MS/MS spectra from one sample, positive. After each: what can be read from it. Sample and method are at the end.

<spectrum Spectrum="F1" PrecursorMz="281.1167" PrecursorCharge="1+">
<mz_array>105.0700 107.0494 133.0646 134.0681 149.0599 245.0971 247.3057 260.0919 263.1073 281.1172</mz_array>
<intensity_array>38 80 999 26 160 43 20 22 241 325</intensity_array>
<ion>"" "C7H7O+" "C9H9O+" "" "C9H9O2+" "" "" "" "C18H15O2+ (loss of H2O)" "C18H17O3+ (precursor)"</ion>
</spectrum>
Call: Composition C18H17O3+; not identified further. Likely class: Furanoid lignans. tR 3.6 min.
Chance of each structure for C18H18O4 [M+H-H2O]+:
Enterolactone, O=C1OCC(Cc2cccc(O)c2)C1Cc1cccc(O)c1 0.30
none of these 0.70

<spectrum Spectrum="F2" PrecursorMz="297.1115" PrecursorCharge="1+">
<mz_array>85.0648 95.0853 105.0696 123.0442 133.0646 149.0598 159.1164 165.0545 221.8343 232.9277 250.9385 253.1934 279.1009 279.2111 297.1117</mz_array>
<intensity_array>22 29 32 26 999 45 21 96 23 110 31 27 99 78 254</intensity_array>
<ion>"" "" "" "" "C9H9O+" "C9H9O2+" "" "C9H9O3+" "" "" "" "" "C18H15O3+ (loss of H2O)" "" "C18H17O4+ (precursor)"</ion>
</spectrum>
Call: Composition C18H17O4+; not identified further. tR 3.6 min.

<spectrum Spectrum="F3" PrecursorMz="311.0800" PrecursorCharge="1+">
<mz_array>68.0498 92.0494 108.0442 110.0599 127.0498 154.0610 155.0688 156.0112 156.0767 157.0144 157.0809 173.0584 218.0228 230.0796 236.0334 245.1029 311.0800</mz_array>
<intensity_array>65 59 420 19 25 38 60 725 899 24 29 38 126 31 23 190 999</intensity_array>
<ion>"" "C6H6N+" "C6H6NO+" "C6H8NO+" "C5H7N2O2+" "C6H8N3O2+" "" "C6H6NO2S+" "C6H10N3O2+" "" "" "" "C6H8N3O4S+ (loss of C6H7N)" "" "" "C12H13N4O2+ (loss of H2O2S)" "C12H15N4O4S+ (precursor)"</ion>
</spectrum>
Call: [M+H]+, C12H14N4O4S, COc1cc(NS(=O)(=O)c2ccc(N)cc2)nc(OC)n1, Sulfadimethoxine [level 2] Ambiguous: Sulfadoxine (COc1ncnc(NS(=O)(=O)c2ccc(N)cc2)c1OC) fits too. Belongs to Benzenoids > Benzene and substituted derivatives. tR 3.6 min.

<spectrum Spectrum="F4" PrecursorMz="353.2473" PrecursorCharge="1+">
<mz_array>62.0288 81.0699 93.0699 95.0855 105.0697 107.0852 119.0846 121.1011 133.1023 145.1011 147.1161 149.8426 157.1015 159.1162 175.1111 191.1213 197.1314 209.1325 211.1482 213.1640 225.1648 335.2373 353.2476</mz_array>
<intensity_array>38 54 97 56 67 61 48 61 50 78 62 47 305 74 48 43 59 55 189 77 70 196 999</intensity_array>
<ion>"" "C6H9+" "C7H9+" "C7H11+" "C8H9+" "C8H11+" "C9H11+" "C9H13+" "" "C11H13+" "C11H15+" "" "C12H13+" "C12H15+" "C12H15O+" "" "C15H17+" "C16H17+" "C16H19+" "C16H21+" "" "C24H31O+ (loss of H2O)" "C24H33O2+ (precursor)"</ion>
</spectrum>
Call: Composition C24H33O2+; not identified further. Likely class: Steroids and steroid derivatives. tR 3.7 min.

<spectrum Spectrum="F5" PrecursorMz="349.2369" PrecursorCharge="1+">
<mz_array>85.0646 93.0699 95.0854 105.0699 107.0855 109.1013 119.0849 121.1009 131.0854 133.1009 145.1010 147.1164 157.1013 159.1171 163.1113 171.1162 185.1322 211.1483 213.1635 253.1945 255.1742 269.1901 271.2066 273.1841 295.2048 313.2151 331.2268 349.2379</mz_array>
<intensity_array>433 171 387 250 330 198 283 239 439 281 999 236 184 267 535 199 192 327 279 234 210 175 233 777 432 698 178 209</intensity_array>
<ion>"C5H9O+" "C7H9+" "C7H11+" "C8H9+" "C8H11+" "C8H13+" "C9H11+" "C9H13+" "C10H11+" "C10H13+" "C11H13+" "C11H15+" "C12H13+" "C12H15+" "C11H15O+" "C13H15+" "C14H17+" "" "C16H21+" "C19H25+ (loss of C2H8O4)" "C18H23O+ (loss of C3H10O3)" "C19H25O+ (loss of C2H8O3)" "" "C18H25O2+ (loss of C3H8O2)" "C21H27O+ (loss of 3 H2O)" "C21H29O2+ (loss of 2 H2O)" "C21H31O3+ (loss of H2O)" "C21H33O4+ (precursor)"</ion>
</spectrum>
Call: Ion C21H33O4+, likely [M+H]+ of C21H32O4; structure open. tR 3.7 min.
Chance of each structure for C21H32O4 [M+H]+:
CC(=O)C1CCC2(O)C1(C)CCC1C34CCC(O)CC3CCC12OC4 0.06
CC(=O)C1(O)CCC2C3CCC4CC(O)CCC4(C)C3C(=O)CC21C 0.05
Alfadolone, CC12CC(=O)C3C(CCC4CC(O)CCC43C)C1CCC2C(=O)CO 0.04
CC(=O)C1CCC2C3CCC4CC(O)C(O)CC4(C)C3C(=O)CC12C 0.03
none of these 0.82

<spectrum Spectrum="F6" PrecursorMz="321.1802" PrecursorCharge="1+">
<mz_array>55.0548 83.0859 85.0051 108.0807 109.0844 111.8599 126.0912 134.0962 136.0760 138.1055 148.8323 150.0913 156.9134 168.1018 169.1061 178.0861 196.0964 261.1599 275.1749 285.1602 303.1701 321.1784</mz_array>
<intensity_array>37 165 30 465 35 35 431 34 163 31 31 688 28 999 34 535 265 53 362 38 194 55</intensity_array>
<ion>"" "C6H11+" "" "C7H10N+" "" "" "C7H12NO+" "" "C8H10NO+" "" "" "C9H12NO+" "" "C9H14NO2+" "" "C10H12NO2+" "C10H14NO3+" "C15H21N2O2+ (loss of C2H4O2)" "C16H23N2O2+ (loss of CH2O2)" "" "C17H23N2O3+ (loss of H2O)" "C17H25N2O4+ (precursor)"</ion>
</spectrum>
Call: Ion C17H25N2O4+, likely [M+H]+ of C17H24N2O4; structure open. tR 3.7 min.

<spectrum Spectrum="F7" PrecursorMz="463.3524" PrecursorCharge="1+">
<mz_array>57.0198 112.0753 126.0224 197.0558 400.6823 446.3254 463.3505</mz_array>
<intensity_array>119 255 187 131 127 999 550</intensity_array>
<ion>"" "C6H10NO+" "" "C8H9N2O4+" "" "C27H44NO4+ (loss of NH3)" "C27H47N2O4+ (precursor)"</ion>
</spectrum>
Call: Composition C27H47N2O4+; not identified further. Likely class: Steroids and steroid derivatives. tR 3.7 min.

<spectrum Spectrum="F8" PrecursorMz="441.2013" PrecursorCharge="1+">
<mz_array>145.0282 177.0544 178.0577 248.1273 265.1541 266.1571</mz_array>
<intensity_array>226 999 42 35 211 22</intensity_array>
<ion>"C9H5O2+" "C10H9O3+ feruloyl acylium" "" "C14H18NO3+ from *CCCCNC(=O)C=Cc1ccc(O)c(OC)c1" "C14H21N2O3+ from *NCCCCNC(=O)C=Cc1ccc(O)c(OC)c1" ""</ion>
</spectrum>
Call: [M+H]+, C24H28N2O6, COc1cc(C=CC(=O)NCCCCNC(=O)C=Cc2ccc(O)c(OC)c2)ccc1O, Diferuloyl putrescine [level 2]. (Benzenoids > Phenols). tR 3.8 min.

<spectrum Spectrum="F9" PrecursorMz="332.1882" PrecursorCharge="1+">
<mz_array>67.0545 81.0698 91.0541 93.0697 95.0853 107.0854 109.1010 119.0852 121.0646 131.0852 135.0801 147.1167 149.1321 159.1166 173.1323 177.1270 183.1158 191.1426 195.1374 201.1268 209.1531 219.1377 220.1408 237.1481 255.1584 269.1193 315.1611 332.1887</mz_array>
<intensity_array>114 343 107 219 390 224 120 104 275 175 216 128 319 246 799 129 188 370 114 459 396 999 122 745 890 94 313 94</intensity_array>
<ion>"C5H7+" "C6H9+" "C7H7+" "C7H9+" "C7H11+" "C8H11+" "C8H13+" "C9H11+" "C8H9O+" "C10H11+" "C9H11O+" "C11H15+" "C11H17+" "C12H15+" "C13H17+" "C12H17O+" "C14H15+" "C13H19O+" "C12H19O2+" "C14H17O+" "C13H21O2+" "C14H19O2+" "" "C14H21O3+ (loss of C2H9NOS)" "C14H23O4+ (loss of C2H7NS)" "C14H21O3S+ (loss of C2H9NO)" "C16H27O4S+ (loss of NH3)" "C16H30NO4S+ (precursor)"</ion>
</spectrum>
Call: Composition C16H30NO4S+; not identified further. tR 3.8 min.

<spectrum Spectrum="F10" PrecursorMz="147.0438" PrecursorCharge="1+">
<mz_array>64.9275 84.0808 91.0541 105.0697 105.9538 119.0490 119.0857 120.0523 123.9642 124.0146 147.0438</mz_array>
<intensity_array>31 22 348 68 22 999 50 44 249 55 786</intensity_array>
<ion>"" "" "C7H7+ (loss of C2O2)" "" "" "C8H7O+ (loss of CO)" "" "" "" "" "C9H7O2+ (precursor)"</ion>
</spectrum>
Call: Composition C9H7O2+; not identified further. tR 3.9 min.

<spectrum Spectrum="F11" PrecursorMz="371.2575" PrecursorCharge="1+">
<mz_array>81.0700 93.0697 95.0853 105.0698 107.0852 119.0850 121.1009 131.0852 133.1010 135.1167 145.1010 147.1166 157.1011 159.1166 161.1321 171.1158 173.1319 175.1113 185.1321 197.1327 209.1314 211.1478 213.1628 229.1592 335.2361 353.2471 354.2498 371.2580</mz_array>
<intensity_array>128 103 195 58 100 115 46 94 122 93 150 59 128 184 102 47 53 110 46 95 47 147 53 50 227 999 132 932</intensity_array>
<ion>"C6H9+" "C7H9+" "C7H11+" "C8H9+" "C8H11+" "C9H11+" "C9H13+" "C10H11+" "C10H13+" "C10H15+" "C11H13+" "C11H15+" "C12H13+" "C12H15+" "C12H17+" "C13H15+" "C13H17+" "C12H15O+" "C14H17+" "C15H17+" "C16H17+" "C16H19+" "C16H21+" "C16H21O+" "C24H31O+ (loss of 2 H2O)" "C24H33O2+ (loss of H2O)" "" "C24H35O3+ (precursor)"</ion>
</spectrum>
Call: Composition C24H35O3+; not identified further. Likely class: Steroids and steroid derivatives. tR 3.9 min.

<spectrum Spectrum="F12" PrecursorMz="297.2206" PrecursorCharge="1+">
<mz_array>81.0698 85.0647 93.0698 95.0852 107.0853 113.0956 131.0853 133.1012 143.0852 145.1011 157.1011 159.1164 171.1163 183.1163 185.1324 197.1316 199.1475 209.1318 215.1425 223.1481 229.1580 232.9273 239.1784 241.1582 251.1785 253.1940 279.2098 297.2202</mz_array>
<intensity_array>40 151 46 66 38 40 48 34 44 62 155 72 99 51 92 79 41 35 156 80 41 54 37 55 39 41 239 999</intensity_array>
<ion>"C6H9+" "C5H9O+" "C7H9+" "C7H11+" "C8H11+" "C7H13O+" "C10H11+" "C10H13+" "C11H11+" "C11H13+" "C12H13+" "C12H15+" "C13H15+" "C14H15+" "C14H17+" "C15H17+" "C15H19+ (loss of C6H10O)" "C16H17+ (loss of C5H12O)" "C15H19O+ (loss of C6H10)" "C17H19+ (loss of C4H10O)" "C16H21O+ (loss of C5H8)" "" "C18H23+ (loss of C3H6O)" "C17H21O+ (loss of C4H8)" "C19H23+ (loss of C2H6O)" "C19H25+ (loss of C2H4O)" "C21H27+ (loss of H2O)" "C21H29O+ (precursor)"</ion>
</spectrum>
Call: Composition C21H29O+; not identified further. Likely class: Steroids and steroid derivatives. tR 4.0 min.

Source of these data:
Organism or sample type: Rattus
Instrument: Q Exactive
Preparation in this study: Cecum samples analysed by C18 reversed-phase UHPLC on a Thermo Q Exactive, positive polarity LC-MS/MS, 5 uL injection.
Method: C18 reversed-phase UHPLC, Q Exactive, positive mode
Material: cecum
Dataset: SEED - Rat Cecum
